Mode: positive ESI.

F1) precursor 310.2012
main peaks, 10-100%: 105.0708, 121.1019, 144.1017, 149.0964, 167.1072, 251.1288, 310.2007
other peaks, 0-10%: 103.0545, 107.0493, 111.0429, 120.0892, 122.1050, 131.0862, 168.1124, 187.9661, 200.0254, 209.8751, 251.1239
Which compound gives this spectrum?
Ion formula C17H28NO4+; adduct and structure open. Elutes at 6.0 min. Collision energy 15.
Fragment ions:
103.0545 C8H7+
105.0708 C8H9+
107.0493 C7H7O+
111.0429 C6H7O2+
121.1019 C9H13+
131.0862 C10H11+
144.1017 C7H14NO2+
149.0964 C10H13O+
167.1072 C10H15O2+
251.1288 C14H19O4+ (loss of C3H9N)
310.2007 C17H28NO4+ precursor

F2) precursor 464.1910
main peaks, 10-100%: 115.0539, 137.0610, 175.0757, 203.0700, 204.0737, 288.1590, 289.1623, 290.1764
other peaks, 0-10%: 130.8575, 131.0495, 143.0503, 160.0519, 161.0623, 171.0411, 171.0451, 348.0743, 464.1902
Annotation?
C23H30NO9+; most likely C23H29NO9 as [M+H]+. No structure assigned. Class: Organooxygen compounds. Elutes at 6.2 min. Collision energy 15.
Possible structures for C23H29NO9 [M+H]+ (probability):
COc1cc(C=CC=CC(=O)N2CCCCC2)ccc1OC1OC(C(=O)O)C(O)C(O)C1O (in silico), p=0.20
not listed, p=0.80
Fragment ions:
115.0539 C9H7+
131.0495 C9H7O+
137.0610 C8H9O2+
143.0503 C10H7O+
171.0451 C11H7O2+
175.0757 C11H11O2+
203.0700 C12H11O3+
288.1590 C17H22NO3+
290.1764 C17H24NO3+
348.0743 C16H14NO8+
464.1902 C23H30NO9+ precursor

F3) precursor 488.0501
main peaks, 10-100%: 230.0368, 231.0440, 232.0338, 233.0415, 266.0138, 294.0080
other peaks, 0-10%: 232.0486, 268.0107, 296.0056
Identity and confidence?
C20H20Cl2NO9+; most likely C20H19Cl2NO9 as [M+H]+. No structure assigned. Class: Organooxygen compounds. Elutes at 6.3 min. Collision energy 15.
Fragment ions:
233.0415 C6H14ClO7+
266.0138 C13H10Cl2NO+
268.0107 C10H6NO8+
294.0080 C14H10Cl2NO2+

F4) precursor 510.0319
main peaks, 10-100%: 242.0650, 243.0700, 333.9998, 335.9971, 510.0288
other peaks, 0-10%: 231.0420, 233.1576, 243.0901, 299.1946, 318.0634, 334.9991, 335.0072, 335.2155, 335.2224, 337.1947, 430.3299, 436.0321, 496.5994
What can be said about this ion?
C20H19Cl2NNaO9+; most likely C20H19Cl2NO9 as [M+Na]+. No structure assigned. Class: Organooxygen compounds. This ion alone may not settle the call. Elutes at 6.3 min. Collision energy 15.
Fragment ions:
333.9998 C14H11Cl2NNaO3+
436.0321 C18H17Cl2NNaO6+ (loss of C2H2O3)
510.0288 C20H19Cl2NNaO9+ precursor

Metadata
Instrument: Waters SYNAPT G2-S
